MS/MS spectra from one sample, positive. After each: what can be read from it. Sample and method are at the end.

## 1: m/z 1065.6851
104.1070 100 <C5H14NO+>
485.2637 21
86.0966 20 <C5H12N+>
544.3373 19
146.9819 11 <C2H5NaO4P+>
339.2889 3
70.0655 2
84.0448 2
105.1102 2
72.0809 1
486.2651 1
545.3398 1
120.0811 1
84.0810 1
132.9799 1
Composition C52H104N2NaO14P2+; not identified further. Estimated probability 0.99. Eluted at 384 s.

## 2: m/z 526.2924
385.2740 100 <C25H37O3+>
93.0700 33 <C7H9+>
67.0546 33 <C5H7+>
79.0544 30 <C6H7+>
91.0543 30 <C7H7+>
81.0701 24 <C6H9+>
105.0700 19 <C8H9+>
95.0856 19 <C7H11+>
119.0856 18 <C9H11+>
131.0856 16 <C10H11+>
386.2772 15
107.0856 14 <C8H11+>
117.0699 13 <C9H9+>
133.1012 11 <C10H13+>
145.1013 10 <C11H13+>
121.1012 8 <C9H13+>
57.0340 8 <C3H5O+>
69.0702 7 <C5H9+>
129.0698 6 <C10H9+>
55.0548 5 <C4H7+>
109.1012 5 <C8H13+>
143.0856 5 <C11H11+>
[M+H]+ of LPE 22:6, C27H44NO7P (rule-based lipid annotation). Eluted at 355 s.

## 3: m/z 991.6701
184.0735 100 <C5H15NO4P+>
104.1071 95 <C5H14NO+>
496.3394 40 <C24H51NO7P+>
86.0966 30 <C5H12N+>
70.0655 14 <C4H8N+>
72.0811 10 <C4H10N+>
129.1021 7 <C6H13N2O+>
120.0806 7 <C8H10N+>
84.0807 7 <C5H10N+>
125.0002 6 <C2H6O4P+>
84.0441 6 <C4H6NO+>
478.3291 3
60.0812 3
136.0756 3
296.0013 2
110.0711 2
604.1785 2
496.4509 2
56.0501 2
402.4036 2
185.0766 1
168.9010 1
Composition C48H101N2O14P2+; not identified further. Estimated probability 0.99. Eluted at 374 s.

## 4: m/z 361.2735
91.0543 100 <C7H7+>
67.0546 99 <C5H7+>
95.0856 91 <C7H11+>
93.0700 86 <C7H9+>
79.0544 82 <C6H7+>
119.0856 75 <C9H11+>
81.0700 71 <C6H9+>
105.0699 60 <C8H9+>
107.0856 48 <C8H11+>
69.0702 45 <C5H9+>
129.0545 44 <C6H9O3+>
133.1013 43 <C10H13+>
361.2740 37 <C23H37O3+ (precursor)>
121.1012 36 <C9H13+>
117.0702 35 <C9H9+>
57.0340 33 <C3H5O+>
203.1795 30 <C15H23+>
131.0856 29 <C10H11+>
157.1013 27 <C12H13+>
55.0548 26 <C4H7+>
109.1013 25 <C8H13+>
97.0650 24 <C6H9O+>
Composition C23H37O3+; not identified further. Estimated probability 1.00. Eluted at 355 s.

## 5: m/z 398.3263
85.0286 100 <C4H5O2+>
398.3266 37 <C23H44NO4+ (precursor)>
60.0813 14 <C3H10N+>
339.2540 3
144.1017 3
86.0319 2
135.1171 2
81.0702 1
Composition C23H44NO4+; not identified further. Class: Fatty Acyls. Estimated probability 1.00. Eluted at 373 s.

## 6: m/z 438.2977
266.2841 100 <C18H36N+>
284.2946 49 <C18H38NO+>
438.2977 23 <C21H45NO6P+ (precursor)>
420.2865 19 <C21H43NO5P+ (loss of H2O)>
84.0809 13 <C5H10N+>
267.2874 12
155.0106 7 <C3H8O5P+>
364.2615 6 <C18H39NO4P+ (loss of C3H6O2)>
285.2980 6
83.0858 3 <C6H11+>
57.0704 3
69.0704 3
97.1012 3 <C7H13+>
58.0656 2
421.2882 2
81.0702 1 <C6H9+>
142.0264 1 <C2H9NO4P+>
55.0549 1
98.9845 1 <H4O4P+>
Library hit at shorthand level: LPE O-16:1 | C21H44NO6P | [M+H]+. Eluted at 382 s.

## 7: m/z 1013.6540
104.1071 100 <C5H14NO+>
459.2484 29
86.0966 20 <C5H12N+>
518.3216 19 <C24H50NNaO7P+>
146.9818 10 <C2H5NaO4P+>
313.2732 5
70.0655 3
129.1019 3
72.0810 2
460.2525 2
84.0810 2
120.0809 2
519.3258 1
105.1104 1
84.0446 1
136.0757 1
Composition C48H100N2NaO14P2+; not identified further. Class: Glycerophospholipids. Estimated probability 0.99. Eluted at 374 s.

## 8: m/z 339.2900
339.2895 100 <C21H39O3+ (precursor)>
69.0703 56 <C5H9+>
95.0856 46 <C7H11+>
83.0857 37 <C6H11+>
81.0701 36 <C6H9+>
97.1012 33 <C7H13+>
121.1013 26 <C9H13+>
55.0547 25 <C4H7+>
57.0704 24 <C4H9+>
109.1012 23 <C8H13+>
67.0545 22 <C5H7+>
57.0340 20 <C3H5O+>
135.1171 16 <C10H15+>
71.0857 15 <C5H11+>
93.0700 13 <C7H9+>
149.1328 12 <C11H17+>
107.0855 12 <C8H11+>
79.0543 8 <C6H7+>
111.1168 7 <C8H15+>
123.1166 7 <C9H15+>
97.0648 4 <C6H9O+>
85.1014 3 <C6H13+>
Composition C21H39O3+; not identified further. Estimated probability 1.00. Eluted at 373 s.

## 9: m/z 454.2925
313.2733 100 <C19H37O3+>
57.0704 15 <C4H9+>
71.0858 13 <C5H11+>
95.0855 10 <C7H11+>
314.2765 9
85.1014 8 <C6H13+>
81.0701 6 <C6H9+>
83.0856 5 <C6H11+>
109.1011 5 <C8H13+>
257.2477 5 <C16H33O2+>
57.0340 4 <C3H5O+>
67.0546 3
69.0702 3
239.2368 3
97.1012 3
123.1170 2
282.2789 2
312.2621 1
62.0604 1
103.0755 1
LPE 16:0, C21H44NO7P, [M+H]+; lysophosphatidylethanolamine by its class-specific fragments. Eluted at 364 s.

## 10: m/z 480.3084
339.2896 100 <C21H39O3+>
69.0702 12 <C5H9+>
83.0856 11 <C6H11+>
95.0856 10 <C7H11+>
340.2927 9
97.1012 8 <C7H13+>
81.0701 8 <C6H9+>
121.1012 6 <C9H13+>
109.1012 6 <C8H13+>
67.0546 5 <C5H7+>
135.1172 5 <C10H15+>
57.0340 4 <C3H5O+>
57.0704 4 <C4H9+>
55.0547 3
93.0700 3
107.0858 3
308.2952 3
111.1168 2
265.2537 2
149.1325 2
71.0857 2
85.1013 2
Lipid: LPE 18:1 (C23H46NO7P, [M+H]+). Eluted at 375 s.

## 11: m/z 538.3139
397.2958 100 <C23H41O5+>
85.0286 56 <C4H5O2+>
57.0704 13 <C4H9+>
95.0858 11 <C7H11+>
155.0105 10 <C3H8O5P+>
109.1012 9 <C8H13+>
71.0859 9 <C5H11+>
311.2374 8 <C22H31O+>
398.2989 8
81.0701 8 <C6H9+>
159.0654 8 <C7H11O4+>
313.2737 7 <C19H37O3+>
85.1013 7 <C6H13+>
483.3952 6
109.9285 5
415.0340 5
236.7330 5
53.0582 4
Composition C25H49NO9P+; not identified further. Class: Glycerophospholipids. Estimated probability 0.95. Eluted at 387 s.

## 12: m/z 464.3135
292.2997 100 <C20H38N+>
310.3101 61 <C20H40NO+>
464.3136 27 <C23H47NO6P+ (precursor)>
446.3031 24 <C23H45NO5P+ (loss of H2O)>
84.0809 11 <C5H10N+>
95.0857 10 <C7H11+>
293.3032 10
81.0700 8 <C6H9+>
155.0106 8 <C3H8O5P+>
390.2780 6 <C20H41NO4P+ (loss of C3H6O2)>
69.0702 6 <C5H9+>
98.9843 6 <H4O4P+>
311.3144 5
67.0546 5 <C5H7+>
70.0655 5 <C4H8N+>
109.1013 5 <C8H13+>
83.0858 5 <C6H11+>
97.1013 4 <C7H13+>
55.0548 3
56.0500 3
173.0211 3
142.0267 3
C23H47NO6P+; most likely C23H46NO6P as [M+H]+. No structure assigned. Class: Glycerophospholipids. Estimated probability 0.98. Eluted at 390 s.
Chance of each structure for C23H46NO6P [M+H]+: CCCCCC=CCC=CCCCCCCCCNCCOP(=O)(O)OCC(O)CO (in silico) (0.13); not listed (0.87)

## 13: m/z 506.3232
88.0394 100 <C3H6NO2+>
365.3063 52 <C23H41O3+>
155.0102 31 <C3H8O5P+>
62.0605 30 <C2H8NO+>
95.0855 11 <C7H11+>
121.1016 9 <C9H13+>
334.3123 9
81.0701 9 <C6H9+>
67.0546 8 <C5H7+>
109.1014 7 <C8H13+>
104.1072 6
79.0547 6 <C6H7+>
69.0702 6 <C5H9+>
239.0355 5
143.0016 5
291.7831 5
86.0967 5
116.9309 5
lysophosphatidylethanolamine; LPE 20:2; C25H48NO7P; [M+H]+. Double-bond position and branching are not determined. Eluted at 392 s.

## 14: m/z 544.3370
104.1071 100 <C5H14NO+>
485.2642 29 <C23H43NaO7P+ (loss of C3H9N)>
146.9819 18 <C2H5NaO4P+>
86.0966 17 <C5H12N+>
544.3348 6 <C26H52NNaO7P+ (precursor)>
339.2903 6 <C21H39O3+>
486.2688 3
105.1102 2
71.0733 2
184.0728 2
375.6919 2
Lipid LPC 18:1 (C26H52NO7P, [M+Na]+), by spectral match. Double-bond position and branching are not determined. Eluted at 388 s.

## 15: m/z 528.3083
387.2883 100 <C25H39O3+>
62.0605 75 <C2H8NO+>
67.0546 37 <C5H7+>
93.0700 33 <C7H9+>
81.0702 29 <C6H9+>
88.0395 24 <C3H6NO2+>
91.0544 15 <C7H7+>
98.9847 15 <H4O4P+>
117.0702 15 <C9H9+>
131.0856 15 <C10H11+>
105.0699 14 <C8H9+>
145.1018 14 <C11H13+>
95.0854 13 <C7H11+>
79.0545 13 <C6H7+>
107.0856 12 <C8H11+>
119.0856 10 <C9H11+>
133.1009 10 <C10H13+>
356.2912 9
108.1179 7
324.0575 7
173.1335 7 <C13H17+>
419.3330 7
lysophosphatidylethanolamine; LPE 22:5; C27H46NO7P; [M+H]+. Eluted at 368 s.

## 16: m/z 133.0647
133.0650 100 <C9H9O+ (precursor)>
105.0699 60 <C8H9+ (loss of CO)>
79.0544 24 <C6H7+ (loss of C3H2O)>
123.0805 15
89.0021 10
103.0542 8 <C8H7+ (loss of CH2O)>
98.0072 3
53.0391 3 <C4H5+ (loss of C5H4O)>
106.0730 2
115.9642 2
117.9597 2
91.0542 1
90.0008 1
81.0699 1
74.9376 1
109.0648 1
118.9673 1
69.0337 1
92.9042 1
72.9375 1
65.0389 1
Composition C9H9O+; not identified further. Class: Benzene and substituted derivatives. Estimated probability 1.00. Eluted at 379 s.

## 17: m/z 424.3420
85.0286 100 <C4H5O2+>
424.3425 45 <C25H46NO4+ (precursor)>
60.0813 18 <C3H10N+>
83.0859 5 <C6H11+>
144.1019 5 <C7H14NO2+>
231.8906 4
95.0855 4
75.9522 3
Composition C25H46NO4+; not identified further. Estimated probability 1.00. Eluted at 387 s.

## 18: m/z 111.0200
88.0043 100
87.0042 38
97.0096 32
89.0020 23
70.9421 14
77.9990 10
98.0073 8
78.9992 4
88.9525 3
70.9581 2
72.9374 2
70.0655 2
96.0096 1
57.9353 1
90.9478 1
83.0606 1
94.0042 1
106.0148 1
No annotation. Eluted at 365 s.

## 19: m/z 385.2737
67.0546 100 <C5H7+>
91.0543 92 <C7H7+>
79.0545 89 <C6H7+>
93.0700 83 <C7H9+>
119.0856 78 <C9H11+>
81.0701 70 <C6H9+>
105.0700 50 <C8H9+>
385.2740 49 <C25H37O3+ (precursor)>
95.0856 48 <C7H11+>
131.0857 42 <C10H11+>
107.0856 35 <C8H11+>
117.0699 28 <C9H9+>
133.1013 24 <C10H13+>
145.1012 22 <C11H13+>
121.1012 20 <C9H13+>
57.0340 19 <C3H5O+>
69.0703 15 <C5H9+>
55.0548 15 <C4H7+>
129.0699 13 <C10H9+>
143.0852 11 <C11H11+>
159.1167 11 <C12H15+>
109.1014 9 <C8H13+>
Composition C25H37O3+; not identified further. Estimated probability 0.99. Eluted at 355 s.

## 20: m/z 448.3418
85.0286 100 <C4H5O2+>
448.3420 63 <C27H46NO4+ (precursor)>
60.0813 26 <C3H10N+>
81.0701 17 <C6H9+>
95.0856 15 <C7H11+>
67.0546 13 <C5H7+>
93.0699 11 <C7H9+>
121.1014 8 <C9H13+>
69.0702 8 <C5H9+>
107.0856 8 <C8H11+>
79.0545 7 <C6H7+>
144.1021 7 <C7H14NO2+>
133.1012 6 <C10H13+>
119.0856 5 <C9H11+>
157.0496 5 <C7H9O4+>
109.1012 5 <C8H13+>
91.0541 4 <C7H7+>
55.0547 4 <C4H7+>
83.0855 3 <C6H11+>
105.0696 3 <C8H9+>
86.0319 3
135.1169 3 <C10H15+>
[M+H]+ of CAR 20:4, C27H45NO4; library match, given at the level the spectrum supports. Eluted at 387 s.

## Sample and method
Organism: Mus musculus
Mass spectrometer: Q Exactive
Preparation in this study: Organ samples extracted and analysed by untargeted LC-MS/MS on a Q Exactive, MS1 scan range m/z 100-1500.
Sample: material: brain; sex: female
Data set: ABX 3D Mouse Plates 22-28
